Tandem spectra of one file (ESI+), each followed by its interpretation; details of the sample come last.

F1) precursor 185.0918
157.0607 | 1.000 [C6H9N2O3+ loss of C2H4]
185.0920 | 0.308 [C8H13N2O3+ (precursor)]
97.0283 | 0.213 [C5H5O2+ loss of C3H8N2O]
129.0655 | 0.135 [C5H9N2O2+ loss of C3H4O]
114.0548 | 0.093 [C5H8NO2+ loss of C3H5NO]
84.9598 | 0.092
86.0601 | 0.086 [C4H8NO+ loss of C4H5NO2]
132.0656 | 0.048 [C5H10NO3+ loss of C3H3N]
69.0338 | 0.042 [C4H5O+]
158.0642 | 0.018
ID: Ion formula C8H13N2O3+; adduct and structure open. RT 4.4 min.

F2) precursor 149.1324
149.1323 | 1.000 [C11H17+ (precursor)]
93.0699 | 0.627 [C7H9+ loss of C4H8]
107.0854 | 0.518 [C8H11+ loss of C3H6]
121.0647 | 0.332
81.0699 | 0.289 [C6H9+ loss of C5H8]
121.1011 | 0.263 [C9H13+ loss of C2H4]
79.0543 | 0.120 [C6H7+ loss of C5H10]
69.0701 | 0.073 [C5H9+ loss of C6H8]
67.0545 | 0.066 [C5H7+ loss of C6H10]
91.0541 | 0.063 [C7H7+ loss of C4H10]
ID: Ion formula C11H17+; adduct and structure open. RT 4.4 min.

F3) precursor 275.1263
275.1263 | 1.000 [C16H19O4+ (precursor)]
133.0646 | 0.135 [C9H9O+]
179.0699 | 0.089 [C10H11O3+ loss of C6H8O]
151.0745 | 0.087 [C9H11O2+]
162.0674 | 0.062 [C10H10O2+•]
257.1164 | 0.051 [C16H17O3+ loss of H2O]
161.0599 | 0.025 [C10H9O2+]
105.0699 | 0.022 [C8H9+]
95.0492 | 0.018 [C6H7O+]
187.1109 | 0.015 [C13H15O+ loss of C3H4O3]
ID: Ion formula C16H19O4+; adduct and structure open. RT 4.4 min.

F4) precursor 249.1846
249.1844 | 1.000 [C16H25O2+ (precursor)]
121.1009 | 0.762 [C9H13+]
123.0440 | 0.337 [C7H7O2+]
93.0699 | 0.327 [C7H9+]
135.1167 | 0.241 [C10H15+]
107.0855 | 0.199 [C8H11+]
79.0544 | 0.194 [C6H7+]
67.0544 | 0.170 [C5H7+]
95.0853 | 0.148 [C7H11+]
81.0701 | 0.144 [C6H9+]
ID: Ion formula C16H25O2+; adduct and structure open. RT 4.5 min.

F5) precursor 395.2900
70.0654 | 1.000 [C4H8N+]
87.0917 | 0.579 [C4H11N2+]
377.2791 | 0.532 [C22H37N2O3+ loss of H2O]
359.2677 | 0.444 [C22H35N2O2+ loss of 2 H2O]
330.2433 | 0.260 [C21H32NO2+ loss of CH7NO2]
395.2908 | 0.212 [C22H39N2O4+ (precursor)]
88.0757 | 0.193 [C4H10NO+]
245.1889 | 0.163 [C17H25O+]
151.0753 | 0.151 [C9H11O2+]
81.0701 | 0.148 [C6H9+]
ID: Ion C22H39N2O4+, likely [M+H]+ of C22H38N2O4; structure open. RT 4.5 min.

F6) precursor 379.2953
379.2957 | 1.000 [C22H39N2O3+ (precursor)]
72.0809 | 0.448 [C4H10N+]
361.2847 | 0.205 [C22H37N2O2+ loss of H2O]
362.2714 | 0.106
67.0547 | 0.103 [C5H7+]
344.2607 | 0.097
81.0702 | 0.094 [C6H9+]
109.1013 | 0.048 [C8H13+]
95.0857 | 0.042 [C7H11+]
69.0700 | 0.040 [C5H9+]
ID: Ion C22H39N2O3+, likely [M+H]+ of C22H38N2O3; structure open. RT 4.5 min.

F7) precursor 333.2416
333.2418 | 1.000 [C21H33O3+ (precursor)]
147.1165 | 0.799 [C11H15+]
315.2308 | 0.650 [C21H31O2+ loss of H2O]
107.0854 | 0.357 [C8H11+]
297.2201 | 0.352 [C21H29O+ loss of 2 H2O]
303.2307 | 0.275 [C20H31O2+ loss of CH2O]
105.0698 | 0.237 [C8H9+]
135.1167 | 0.236 [C10H15+]
109.1009 | 0.221 [C8H13+]
145.1008 | 0.216 [C11H13+]
ID: Ion C21H33O3+, likely [M+H]+ of C21H32O3; structure open. RT 4.5 min.
Structure candidates for C21H32O3 [M+H]+, most likely first: Alfaxalone, CC(=O)C1CCC2C3CCC4CC(O)CCC4(C)C3C(=O)CC12C 0.30; CC(=O)C1=CCC2C3CCC4CC(O)C(O)CC4(C)C3CCC12C 0.13; 21-Hydroxypregnenolone, CC12CCC(O)CC1=CCC1C2CCC2(C)C(C(=O)CO)CCC12 0.12; CC(=O)C1CCC2C3CC(O)=C4CC(O)CCC4(C)C3CCC12C 0.08; none of these 0.37

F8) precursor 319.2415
319.2422 | 1.000 [C24H31+ (precursor)]
209.1321 | 0.146 [C16H17+]
159.1168 | 0.136 [C12H15+]
223.1483 | 0.083 [C17H19+ loss of C7H12]
263.1790 | 0.057 [C20H23+ loss of C4H8]
67.0547 | 0.054 [C5H7+]
237.1642 | 0.052 [C18H21+ loss of C6H10]
211.1482 | 0.047 [C16H19+]
249.1656 | 0.043
173.1326 | 0.041 [C13H17+]
ID: Best ion formula, uncertain: C24H31+. RT 4.5 min.

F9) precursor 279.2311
81.0699 | 1.000 [C6H9+]
279.2314 | 0.856 [C18H31O2+ (precursor)]
95.0854 | 0.853 [C7H11+]
67.0545 | 0.712 [C5H7+]
109.1011 | 0.351 [C8H13+]
85.1012 | 0.274 [C6H13+]
113.0959 | 0.228 [C7H13O+]
137.1321 | 0.208 [C10H17+]
123.1164 | 0.201 [C9H15+]
93.0696 | 0.173 [C7H9+]
ID: Ion formula C18H31O2+; adduct and structure open. Likely class: Fatty Acyls. RT 4.6 min.

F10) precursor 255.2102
255.2103 | 1.000 [C19H27+ (precursor)]
159.1169 | 0.153 [C12H15+ loss of C7H12]
147.1167 | 0.110 [C11H15+]
173.1323 | 0.106 [C13H17+ loss of C6H10]
145.1012 | 0.094 [C11H13+]
81.0697 | 0.063 [C6H9+]
161.1319 | 0.063 [C12H17+ loss of C7H10]
232.9273 | 0.036
185.1323 | 0.036 [C14H17+ loss of C5H10]
131.0851 | 0.033 [C10H11+]
ID: Ion formula C19H27+; adduct and structure open. RT 4.6 min.
Structure candidates for C19H30O2 [M+H-2H2O]+, most likely first: CC12C=CCC1C1C(O)CC3CC(O)CCC3(C)C1CC2 0.10; none of these 0.90

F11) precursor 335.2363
335.2373 | 1.000 [C24H31O+ (precursor)]
209.1320 | 0.800 [C16H17+]
317.2269 | 0.599 [C24H29+ loss of H2O]
227.1426 | 0.421 [C16H19O+]
235.1486 | 0.178 [C18H19+]
95.0856 | 0.103 [C7H11+]
253.1577 | 0.100 [C18H21O+ loss of C6H10]
119.0853 | 0.090 [C9H11+]
305.7153 | 0.086
278.1740 | 0.079
ID: Best ion formula, uncertain: C24H31O+. RT 4.6 min.

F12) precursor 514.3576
131.0700 | 1.000 [C6H11O3+]
59.0495 | 0.669 [C3H7O+]
103.0755 | 0.198 [C5H11O2+]
117.0908 | 0.075 [C6H13O2+]
112.1118 | 0.070
189.1106 | 0.061
203.8649 | 0.060
188.9600 | 0.059
57.9587 | 0.043
ID: Ion C24H52NO10+, likely [M+NH4]+ of C24H48O10; structure open. RT 4.6 min.
Structure candidates for C24H48O10 [M+NH4]+, most likely first: CC(O)COC(C)COC(C)COC(C)COC(C)COC(C)COC(C)COC(C)C(=O)O (in silico) 0.16; CC(O)COC(C)COC(C)COC(C)C(=O)OC(C)COC(C)COC(C)COC(C)CO 0.08; CC(O)COC(C)COC(C)COC(C)COC(C)COC(C)COC(C)COCCC(=O)O 0.04; none of these 0.72

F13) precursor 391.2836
355.2629 | 1.000 [C24H35O2+ loss of 2 H2O]
159.1167 | 0.478 [C12H15+]
337.2518 | 0.310 [C24H33O+ loss of 3 H2O]
373.2735 | 0.235 [C24H37O3+ loss of H2O]
391.2850 | 0.212 [C24H39O4+ (precursor)]
147.1168 | 0.191 [C11H15+]
133.1010 | 0.183 [C10H13+]
135.1166 | 0.171 [C10H15+]
161.1325 | 0.170 [C12H17+]
105.0698 | 0.167 [C8H9+]
ID: Ion C24H39O4+, likely [M+H]+ of C24H38O4; structure open. RT 4.7 min.
Structure candidates for C24H38O4 [M+H]+, most likely first: CC(CCC(=O)O)C1CCC2C3CC(=O)C4CC(O)CCC4(C)C3CCC12C 0.09; 3beta,7beta-Dihydroxychol-5-en-24-oic Acid, CC(CCC(=O)O)C1CCC2C3C(O)C=C4CC(O)CCC4(C)C3CCC12C 0.05; none of these 0.86

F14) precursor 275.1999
275.1998 | 1.000 [C18H27O2+ (precursor)]
91.0540 | 0.290 [C7H7+]
133.1009 | 0.272 [C10H13+]
105.0698 | 0.216 [C8H9+]
119.0852 | 0.201 [C9H11+]
261.0449 | 0.200
147.1166 | 0.120 [C11H15+]
131.0855 | 0.110 [C10H11+]
173.0593 | 0.101
81.0699 | 0.095 [C6H9+]
ID: Ion formula C18H27O2+; adduct and structure open. RT 4.7 min.

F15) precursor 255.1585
195.1377 | 1.000 [C12H19O2+ loss of C2H4O2]
109.1011 | 0.160 [C8H13+]
139.0753 | 0.152 [C8H11O2+]
151.1479 | 0.105 [C11H19+]
137.0960 | 0.091 [C9H13O+]
196.1414 | 0.087
167.1428 | 0.081 [C11H19O+ loss of C3H4O3]
255.1585 | 0.073 [C14H23O4+ (precursor)]
57.0703 | 0.073 [C4H9+]
149.1320 | 0.071 [C11H17+]
ID: Ion C14H23O4+, likely [M+H]+ of C14H22O4; structure open. RT 4.8 min.

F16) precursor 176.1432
176.1431 | 1.000 [C12H18N+ (precursor)]
134.0963 | 0.184 [C9H12N+ loss of C3H6]
135.0429 | 0.056
153.9379 | 0.045
133.1017 | 0.044 [C10H13+ loss of C2H5N]
169.8178 | 0.037
ID: Ion formula C12H18N+; adduct and structure open. RT 4.8 min.

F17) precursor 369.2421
369.2423 | 1.000 [C24H33O3+ (precursor)]
173.0961 | 0.266 [C12H13O+]
175.1118 | 0.255 [C12H15O+]
81.0701 | 0.132 [C6H9+]
351.2301 | 0.102
145.1008 | 0.083 [C11H13+]
121.0640 | 0.072 [C8H9O+]
315.1974 | 0.062
95.0854 | 0.062 [C7H11+]
112.0121 | 0.058
ID: Ion formula C24H33O3+; adduct and structure open. RT 4.8 min.
Structure candidates for C24H32O3 [M+H]+, most likely first: CC12CCC(O)CC1=CC(=O)C1C2CCC2(C)C(C3=CCCC3)C(=O)CC12 0.07; CC(CCC(=O)O)C1CCC2C3=CCC4=CC(=O)CCC4(C)C3=CCC21C (in silico) 0.06; none of these 0.87

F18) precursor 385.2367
385.2368 | 1.000 [C24H33O4+ (precursor)]
367.2256 | 0.200 [C24H31O3+ loss of H2O]
173.0960 | 0.132 [C12H13O+]
341.2096 | 0.052 [C22H29O3+ loss of C2H4O]
183.1156 | 0.040
266.1628 | 0.040
93.0697 | 0.037 [C7H9+]
97.0645 | 0.036 [C6H9O+]
95.0855 | 0.033 [C7H11+]
155.0847 | 0.033 [C12H11+]
ID: Ion formula C24H33O4+; adduct and structure open. RT 4.9 min.

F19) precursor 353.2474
353.2485 | 1.000 [C24H33O2+ (precursor)]
335.2371 | 0.222 [C24H31O+ loss of H2O]
157.1008 | 0.167 [C12H13+]
159.1165 | 0.150 [C12H15+]
211.1475 | 0.107 [C16H19+]
145.1013 | 0.102 [C11H13+]
197.1318 | 0.098 [C15H17+]
95.0853 | 0.092 [C7H11+]
171.1158 | 0.083 [C13H15+]
81.0701 | 0.080 [C6H9+]
ID: Ion formula C24H33O2+; adduct and structure open. RT 4.9 min.

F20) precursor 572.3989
131.0700 | 1.000 [C6H11O3+]
59.0495 | 0.876 [C3H7O+]
103.0752 | 0.108 [C5H11O2+]
117.0910 | 0.068 [C6H13O2+]
234.2677 | 0.048
276.2628 | 0.045
264.9290 | 0.044
71.9638 | 0.039
90.9858 | 0.037
ID: Ion C27H58NO11+, likely [M+NH4]+ of C27H54O11; structure open. RT 4.9 min.
Structure candidates for C27H54O11 [M+NH4]+, most likely first: CC(O)COC(C)COC(C)COC(C)COC(C)COC(C)COC(C)COC(C)COC(C)C(=O)O (in silico) 0.10; CC(O)COC(C)COC(C)COC(C)C(=O)OC(C)COC(C)COC(C)COC(C)COC(C)CO 0.08; CC(O)COC(C)COC(C)COC(C)COC(C)COC(C)COC(C)COC(C)COCCC(=O)O 0.07; none of these 0.75

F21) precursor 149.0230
149.0232 | 1.000 [C8H5O3+ (precursor)]
121.0284 | 0.234 [C7H5O2+ loss of CO]
93.0697 | 0.122
107.0853 | 0.069
121.1009 | 0.057
65.0389 | 0.029 [C5H5+ loss of C3O3]
105.0698 | 0.018
81.0700 | 0.017
98.0364 | 0.013
55.0182 | 0.013
ID: Ion formula C8H5O3+; adduct and structure open. RT 5.0 min.

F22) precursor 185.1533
69.0701 | 1.000 [C5H9+]
111.1167 | 0.609 [C8H15+ loss of C3H6O2]
185.1532 | 0.116 [C11H21O2+ (precursor)]
157.1222 | 0.112 [C9H17O2+ loss of C2H4]
139.1116 | 0.084 [C9H15O+ loss of C2H6O]
97.1010 | 0.055 [C7H13+ loss of C4H8O2]
55.0547 | 0.051 [C4H7+]
87.0804 | 0.046 [C5H11O+ loss of C6H10O]
73.0649 | 0.031
112.1201 | 0.031
ID: Ion formula C11H21O2+; adduct and structure open. RT 5.0 min.

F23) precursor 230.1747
111.1165 | 1.000 [C8H15+]
185.1532 | 0.363 [C11H21O2+ loss of CH3NO]
69.0701 | 0.306 [C5H9+]
192.9101 | 0.276
189.0359 | 0.198
144.9582 | 0.143
ID: Ion formula C12H24NO3+; adduct and structure open. RT 5.0 min.

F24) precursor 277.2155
277.2151 | 1.000 [C18H29O2+ (precursor)]
121.1009 | 0.961 [C9H13+]
135.1165 | 0.498 [C10H15+]
93.0697 | 0.386 [C7H9+]
81.0700 | 0.296 [C6H9+]
107.0854 | 0.245 [C8H11+]
79.0545 | 0.203 [C6H7+]
67.0545 | 0.200 [C5H7+]
149.1322 | 0.190 [C11H17+]
95.0854 | 0.163 [C7H11+]
ID: Ion formula C18H29O2+; adduct and structure open. RT 5.0 min.

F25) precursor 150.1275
150.1274 | 1.000 [C10H16N+ (precursor)]
93.0696 | 0.098 [C7H9+ loss of C3H7N]
107.0850 | 0.091 [C8H11+ loss of C2H5N]
81.0697 | 0.076 [C6H9+ loss of C4H7N]
121.1005 | 0.039 [C9H13+ loss of CH3N]
95.0854 | 0.022 [C7H11+ loss of C3H5N]
67.0545 | 0.018 [C5H7+ loss of C5H9N]
121.0878 | 0.014 [C8H11N+•]
105.0696 | 0.013 [C8H9+ loss of C2H7N]
135.1034 | 0.013 [C9H13N+•]
ID: Ion formula C10H16N+; adduct and structure open. RT 5.1 min.

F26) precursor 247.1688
247.1685 | 1.000 [C16H23O2+ (precursor)]
187.1478 | 0.541 [C14H19+ loss of C2H4O2]
105.0698 | 0.472 [C8H9+]
147.1165 | 0.426 [C11H15+]
119.0853 | 0.393 [C9H11+]
211.1481 | 0.393 [C16H19+ loss of 2 H2O]
229.1578 | 0.248 [C16H21O+ loss of H2O]
133.1007 | 0.223 [C10H13+]
145.1007 | 0.183 [C11H13+]
81.0699 | 0.168 [C6H9+]
ID: Ion formula C16H23O2+; adduct and structure open. RT 5.1 min.

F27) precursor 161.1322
161.1323 | 1.000 [C12H17+ (precursor)]
105.0698 | 0.578 [C8H9+ loss of C4H8]
119.0854 | 0.530 [C9H11+ loss of C3H6]
133.1010 | 0.335 [C10H13+ loss of C2H4]
91.0541 | 0.223 [C7H7+ loss of C5H10]
81.0699 | 0.210 [C6H9+ loss of C6H8]
93.0698 | 0.145 [C7H9+ loss of C5H8]
95.0854 | 0.088 [C7H11+ loss of C5H6]
67.0545 | 0.083 [C5H7+ loss of C7H10]
107.0854 | 0.064 [C8H11+ loss of C4H6]
ID: Ion formula C12H17+; adduct and structure open. RT 5.1 min.

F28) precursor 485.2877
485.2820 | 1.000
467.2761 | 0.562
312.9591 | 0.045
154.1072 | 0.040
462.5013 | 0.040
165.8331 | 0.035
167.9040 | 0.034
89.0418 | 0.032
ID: Unassigned. RT 5.1 min.

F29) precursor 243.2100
243.2103 | 1.000 [C18H27+ (precursor)]
147.1166 | 0.171 [C11H15+ loss of C7H12]
95.0854 | 0.155 [C7H11+]
135.1166 | 0.131 [C10H15+]
187.1479 | 0.129 [C14H19+ loss of C4H8]
149.1322 | 0.124 [C11H17+ loss of C7H10]
133.1010 | 0.110 [C10H13+]
81.0699 | 0.109 [C6H9+]
107.0854 | 0.091 [C8H11+]
161.1322 | 0.090 [C12H17+ loss of C6H10]
ID: Ion formula C18H27+; adduct and structure open. RT 5.1 min.

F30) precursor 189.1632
189.1635 | 1.000 [C14H21+ (precursor)]
107.0854 | 0.246 [C8H11+ loss of C6H10]
95.0855 | 0.244 [C7H11+ loss of C7H10]
133.1010 | 0.241 [C10H13+ loss of C4H8]
81.0700 | 0.137 [C6H9+]
147.1167 | 0.137 [C11H15+ loss of C3H6]
93.0698 | 0.127 [C7H9+ loss of C7H12]
119.0854 | 0.119 [C9H11+ loss of C5H10]
161.1322 | 0.104 [C12H17+ loss of C2H4]
109.1010 | 0.081 [C8H13+ loss of C6H8]
ID: Ion formula C14H21+; adduct and structure open. RT 5.1 min.

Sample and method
Organism or sample type: Rattus
Mass spectrometer: Q Exactive
Preparation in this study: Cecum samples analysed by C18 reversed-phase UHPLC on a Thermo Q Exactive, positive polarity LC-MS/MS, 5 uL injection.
Material: cecum
Method: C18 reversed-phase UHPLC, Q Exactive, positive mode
Title: SEED - Rat Cecum
